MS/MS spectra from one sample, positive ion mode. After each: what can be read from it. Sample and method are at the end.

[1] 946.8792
- 121.1007 ... 7 C9H13+
- 264.2688 ... 100 C18H34N+
- 276.0795 ... 6
- 379.3255 ... 6
- 511.1644 ... 7
- 529.3503 ... 6
- 603.5411 ... 10
- 640.6396 ... 12 C44H82NO+
- 641.1825 ... 7
- 663.3056 ... 7
Assignment: Ion formula C60H116NO6+; adduct and structure open. Class: Glycerolipids. Estimated probability 1.00. RT = 71.1 min

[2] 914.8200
- 93.0702 ... 28 C7H9+
- 95.0857 ... 100 C7H11+
- 97.1014 ... 45 C7H13+
- 109.1014 ... 67 C8H13+
- 121.1015 ... 56 C9H13+
- 123.1170 ... 27 C9H15+
- 135.1170 ... 47 C10H15+
- 265.2529 ... 25 C18H33O+
- 615.5345 ... 46 C40H71O4+
- 632.6343 ... 43 C42H82NO2+
Assignment: Ion formula C58H108NO6+; adduct and structure open. Class: Glycerolipids. Estimated probability 1.00. RT = 70.8 min

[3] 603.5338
- 93.0702 ... 24 C7H9+
- 95.0858 ... 100 C7H11+
- 97.1015 ... 57 C7H13+
- 107.0858 ... 23 C8H11+
- 109.1014 ... 69 C8H13+
- 111.1171 ... 21 C8H15+
- 121.1015 ... 54 C9H13+
- 123.1171 ... 32 C9H15+
- 135.1171 ... 46 C10H15+
- 149.1328 ... 23 C11H17+
Assignment: Likely formula C39H72O5 ([M+H-H2O]+, ion C39H71O4+). Class: Glycerolipids. Estimated probability 0.96. RT = 69.7 min

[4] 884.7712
- 95.0858 ... 82 C7H11+
- 109.1014 ... 60 C8H13+
- 121.1014 ... 67 C9H13+
- 135.1171 ... 57 C10H15+
- 184.0737 ... 100 C9H12O4+•
- 264.2690 ... 73 C18H34N+
- 575.5035 ... 56 C37H67O4+
- 587.5048 ... 100 C38H67O4+
- 599.5043 ... 48 C39H67O4+
- 613.5200 ... 60 C40H69O4+
Assignment: Formula only (level 4): ion C56H102NO6+; adduct uncertain. RT = 69.8 min

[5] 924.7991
- 93.0702 ... 34 C7H9+
- 95.0858 ... 86 C7H11+
- 109.1014 ... 52 C8H13+
- 121.1015 ... 55 C9H13+
- 135.1171 ... 44 C10H15+
- 601.5197 ... 34 C39H69O4+
- 602.5236 ... 65
- 626.5234 ... 52
- 627.5359 ... 46 C41H71O4+
- 628.5392 ... 100
Assignment: [M+NH4]+ of TG 56:6, C59H102O6 (rule-based lipid annotation). RT = 70.2 min

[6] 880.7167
- 109.1017 ... 10 C8H13+
- 121.1013 ... 11 C9H13+
- 123.1174 ... 11 C9H15+
- 184.0737 ... 100 C5H15NO4P+
- 264.2686 ... 61 C18H34N+
- 597.4839 ... 11 C32H70O7P+
- 598.4915 ... 18
- 598.5955 ... 10 C41H76NO+
- 599.5001 ... 11
- 626.5186 ... 12
Assignment: Level 3: PC O-44:4 | C52H98NO7P | [M+H]+. Sum composition; the individual chains are not resolved. RT = 70.0 min

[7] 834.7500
- 95.0858 ... 33 C7H11+
- 109.1014 ... 24 C8H13+
- 135.1170 ... 17 C10H15+
- 265.2527 ... 18 C18H33O+
- 535.4723 ... 100 C34H63O4+
- 549.4880 ... 40 C35H65O4+
- 561.4882 ... 17 C36H65O4+
- 563.5043 ... 71 C36H67O4+
- 575.5034 ... 45 C37H67O4+
- 589.5204 ... 24 C38H69O4+
Assignment: Level 3: TG 49:2 | C52H96O6 | [M+NH4]+. RT = 69.9 min

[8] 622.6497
- 267.2686 ... 100 C18H35O+
- 295.3000 ... 5 C20H39O+
- 300.3264 ... 4 C19H42NO+
- 323.3312 ... 84 C22H43O+
- 356.3895 ... 4 C23H50NO+
- 604.6402 ... 12 C41H82NO+ loss of H2O
- 622.6462 ... 33 precursor
Assignment: Ion formula probably C41H84NO2+. Estimated probability 0.86. RT = 68.2 min

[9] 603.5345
- 95.0858 ... 45 C7H11+
- 97.1014 ... 26 C7H13+
- 109.1014 ... 32 C8H13+
- 121.1014 ... 29 C9H13+
- 123.1170 ... 13 C9H15+
- 135.1171 ... 29 C10H15+
- 149.1328 ... 15 C11H17+
- 247.2423 ... 15 C18H31+
- 265.2531 ... 31 C18H33O+
- 603.5355 ... 100 precursor
Assignment: Ion formula C39H71O4+; adduct and structure open. Class: Glycerolipids. Estimated probability 1.00. RT = 70.7 min

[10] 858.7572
- 93.0701 ... 26 C7H9+
- 95.0857 ... 100 C7H11+
- 97.1013 ... 34 C7H13+
- 107.0858 ... 24 C8H11+
- 109.1014 ... 70 C8H13+
- 121.1013 ... 52 C9H13+
- 123.1170 ... 28 C9H15+
- 135.1169 ... 38 C10H15+
- 184.0735 ... 62
- 561.4888 ... 34 C36H65O4+
Assignment: [M+NH4]+ of TG 51:4, C54H96O6 (rule-based lipid annotation). Only the total of carbons and double bonds is known. RT = 69.5 min

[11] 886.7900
- 95.0858 ... 57 C7H11+
- 109.1014 ... 38 C8H13+
- 121.1014 ... 30 C9H13+
- 135.1170 ... 30 C10H15+
- 265.2529 ... 24 C18H33O+
- 575.5052 ... 26 C37H67O4+
- 587.5046 ... 100 C38H67O4+
- 589.5197 ... 84 C38H69O4+
- 601.5197 ... 69 C39H69O4+
- 615.5351 ... 33 C40H71O4+
Assignment: Level 3: TG 53:4 | C56H100O6 | [M+NH4]+. RT = 70.2 min

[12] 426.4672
- 338.3784 ... 79 C23H48N+ loss of C5H12O
- 339.3862 ... 7
- 340.3940 ... 7 C23H50N+ loss of C5H10O
- 356.3892 ... 56 C23H50NO+ loss of C5H10
- 382.4415 ... 3
- 426.4676 ... 100 precursor
Assignment: Ion formula C28H60NO+; adduct and structure open. Class: Organonitrogen compounds. Estimated probability 0.98. RT = 68.1 min

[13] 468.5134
- 272.2954 ... 5 C17H38NO+ loss of C14H28
- 338.3785 ... 72 C23H48N+ loss of C8H18O
- 339.3866 ... 7
- 340.3941 ... 32 C23H50N+ loss of C8H16O
- 356.3893 ... 100 C23H50NO+ loss of C8H16
- 424.4880 ... 4 C29H62N+ loss of C2H4O
- 468.5146 ... 99 precursor
Assignment: Likely formula C31H66NO ([M]+, ion C31H66NO+). Estimated probability 0.85. RT = 69.9 min

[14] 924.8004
- 93.0701 ... 28 C7H9+
- 95.0858 ... 63 C7H11+
- 109.1014 ... 41 C8H13+
- 121.1015 ... 49 C9H13+
- 135.1171 ... 41 C10H15+
- 339.2901 ... 41 C21H39O3+
- 601.5200 ... 100 C39H69O4+
- 603.5347 ... 33 C39H71O4+
- 625.5202 ... 67 C41H69O4+
- 627.5357 ... 78 C41H71O4+
Assignment: triacylglycerol; TG 56:6; C59H102O6; [M+NH4]+. RT = 70.3 min

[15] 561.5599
- 95.0858 ... 66 C7H11+
- 97.1014 ... 100 C7H13+
- 109.1014 ... 53 C8H13+
- 111.1171 ... 50 C8H15+
- 121.1014 ... 56 C9H13+
- 135.1170 ... 62 C10H15+
- 139.1118 ... 33 C9H15O+
- 149.1327 ... 53 C11H17+
- 163.1483 ... 37 C12H19+
- 219.2111 ... 43 C16H27+
Assignment: Ion formula probably C38H73O2+. Estimated probability 0.67. RT = 69.9 min

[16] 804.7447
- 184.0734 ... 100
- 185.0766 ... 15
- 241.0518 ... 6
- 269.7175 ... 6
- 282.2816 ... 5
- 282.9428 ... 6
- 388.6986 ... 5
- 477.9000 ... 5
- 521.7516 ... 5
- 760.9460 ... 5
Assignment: No confident match or formula. RT = 70.8 min

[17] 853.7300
- 95.0858 ... 2 C7H11+
- 549.4893 ... 12
- 571.4710 ... 12
- 575.5043 ... 6
- 577.5204 ... 7
- 597.4865 ... 6 C37H66NaO4+
- 599.5027 ... 6
- 603.5382 ... 3 C39H71O4+
- 625.5195 ... 3 C39H70NaO4+
- 853.7277 ... 100 precursor
Assignment: Ion formula probably C53H98NaO6+. RT = 70.5 min

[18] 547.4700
- 95.0857 ... 18 C7H11+
- 97.1014 ... 11 C7H13+
- 109.1014 ... 13 C8H13+
- 121.1014 ... 18 C9H13+
- 123.1170 ... 9 C9H15+
- 135.1170 ... 16 C10H15+
- 149.1327 ... 6 C11H17+
- 219.2111 ... 7 C16H27+
- 237.2216 ... 8 C16H29O+
- 547.4730 ... 100 precursor
Assignment: Ion formula C35H63O4+; adduct and structure open. Class: Glycerolipids. Estimated probability 0.97. RT = 70.0 min

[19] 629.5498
- 93.0701 ... 13 C7H9+
- 95.0858 ... 55 C7H11+
- 97.1014 ... 20 C7H13+
- 109.1014 ... 36 C8H13+
- 121.1014 ... 24 C9H13+
- 123.1170 ... 16 C9H15+
- 135.1171 ... 21 C10H15+
- 265.2530 ... 14 C18H33O+
- 291.2688 ... 14 C20H35O+
- 629.5505 ... 100 precursor
Assignment: Ion formula probably C41H73O4+. RT = 70.8 min

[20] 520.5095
- 252.2689 ... 13 C17H34N+
- 264.2690 ... 100 C18H34N+
- 282.2797 ... 19 C18H36NO+
Assignment: Head-group and chain ions give ceramide: Cer 18:1;O2/16:0, C34H67NO3, [M+H-H2O]+. RT = 68.4 min

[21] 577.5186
- 95.0857 ... 46 C7H11+
- 97.1014 ... 22 C7H13+
- 109.1013 ... 31 C8H13+
- 111.1170 ... 9 C8H15+
- 121.1013 ... 14 C9H13+
- 123.1170 ... 16 C9H15+
- 135.1169 ... 16 C10H15+
- 239.2372 ... 14 C16H31O+
- 265.2528 ... 18 C18H33O+
- 577.5200 ... 100 precursor
Assignment: Ion formula C37H69O4+; adduct and structure open. Class: Glycerolipids. Estimated probability 1.00. RT = 71.1 min

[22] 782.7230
- 95.0858 ... 27 C7H11+
- 109.1015 ... 20 C8H13+
- 123.1171 ... 15 C9H15+
- 211.2061 ... 13 C14H27O+
- 225.2218 ... 11 C15H29O+
- 239.2375 ... 12 C16H31O+
- 509.4573 ... 100 C32H61O4+
- 523.4734 ... 80 C33H63O4+
- 537.4894 ... 78 C34H65O4+
- 551.5048 ... 12 C35H67O4+
Assignment: triacylglycerol; TG 45:0; C48H92O6; [M+NH4]+. Sum composition; the individual chains are not resolved. RT = 70.0 min

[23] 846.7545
- 95.0858 ... 32 C7H11+
- 109.1014 ... 19 C8H13+
- 121.1014 ... 21 C9H13+
- 135.1170 ... 20 C10H15+
- 547.4733 ... 78 C35H63O4+
- 549.4885 ... 59 C35H65O4+
- 573.4879 ... 35 C37H65O4+
- 575.5039 ... 100 C37H67O4+
- 601.5206 ... 18 C39H69O4+
- 603.5363 ... 21 C39H71O4+
Assignment: triacylglycerol; TG 50:3; C53H96O6; [M+NH4]+. Sum composition; the individual chains are not resolved. RT = 70.0 min

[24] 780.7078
- 95.0858 ... 39 C7H11+
- 109.1014 ... 29 C8H13+
- 121.1014 ... 22 C9H13+
- 285.2428 ... 23 C17H33O3+
- 507.4420 ... 62 C32H59O4+
- 509.4569 ... 100 C32H61O4+
- 521.4573 ... 69 C33H61O4+
- 523.4736 ... 46 C33H63O4+
- 535.4725 ... 82 C34H63O4+
- 537.4886 ... 38 C34H65O4+
Assignment: Lipid: TG 45:1 (C48H90O6, [M+NH4]+). RT = 69.4 min

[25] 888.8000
- 95.0858 ... 17 C7H11+
- 97.1014 ... 10 C7H13+
- 109.1013 ... 11 C8H13+
- 121.1012 ... 11 C9H13+
- 135.1170 ... 11 C10H15+
- 251.2370 ... 8 C17H31O+
- 265.2526 ... 15 C18H33O+
- 589.5197 ... 100 C38H69O4+
- 603.5353 ... 46 C39H71O4+
- 617.5487 ... 7 C40H73O4+
Assignment: Lipid: TG 53:3 (C56H102O6, [M+NH4]+). RT = 70.7 min

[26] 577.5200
- 95.0858 ... 21 C7H11+
- 97.1014 ... 13 C7H13+
- 109.1014 ... 14 C8H13+
- 111.1171 ... 7 C8H15+
- 121.1014 ... 11 C9H13+
- 123.1171 ... 8 C9H15+
- 135.1170 ... 11 C10H15+
- 239.2373 ... 8 C16H31O+
- 265.2530 ... 13 C18H33O+
- 577.5187 ... 100 precursor
Assignment: Ion formula C37H69O4+; adduct and structure open. Class: Glycerolipids. Estimated probability 1.00. RT = 70.1 min

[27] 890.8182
- 184.0727 ... 9
- 236.2373 ... 23 C16H30N+
- 264.2688 ... 100 C18H34N+
- 282.2800 ... 6 C18H36NO+
- 371.0484 ... 8
- 584.5787 ... 8 C40H74NO+
- 608.5978 ... 6 C39H78NO3+
- 612.6127 ... 6
- 636.6318 ... 7 C41H82NO3+
- 872.8425 ... 7
Assignment: Ion formula C56H108NO6+; adduct and structure open. Estimated probability 0.94. RT = 69.7 min

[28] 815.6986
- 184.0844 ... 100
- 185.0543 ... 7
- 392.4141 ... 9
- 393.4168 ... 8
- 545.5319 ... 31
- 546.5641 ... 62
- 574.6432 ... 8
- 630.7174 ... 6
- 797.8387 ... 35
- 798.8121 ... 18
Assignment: No confident match or formula. RT = 68.1 min

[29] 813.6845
- 124.9999 ... 3
- 184.0735 ... 100 C5H15NO4P+
- 264.2688 ... 30 C18H34N+
- 265.2722 ... 14
- 529.5182 ... 3
Assignment: sphingomyelin; SM 42:2;O2; C47H93N2O6P; [M+H]+. Only the total of carbons and double bonds is known. RT = 69.0 min

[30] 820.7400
- 95.0858 ... 27 C7H11+
- 109.1014 ... 22 C8H13+
- 265.2531 ... 15 C18H33O+
- 521.4573 ... 100 C33H61O4+
- 547.4718 ... 18 C35H63O4+
- 549.4878 ... 87 C35H65O4+
- 550.4926 ... 17
- 551.4958 ... 17
- 575.5033 ... 54 C37H67O4+
- 603.5369 ... 17 C39H71O4+
Assignment: Level 3: TG 48:2 | C51H94O6 | [M+NH4]+. Only the total of carbons and double bonds is known. RT = 69.5 min

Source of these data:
Organism or sample type: Homo sapiens
MS platform: LTQ Orbitrap Velos
Method: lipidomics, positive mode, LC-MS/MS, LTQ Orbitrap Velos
Extract: MPLEx chloroform/methanol, lipid phase
Time: 48 h
Treatment: icMERS-CoV infection
Material: primary human airway epithelial cells
Title: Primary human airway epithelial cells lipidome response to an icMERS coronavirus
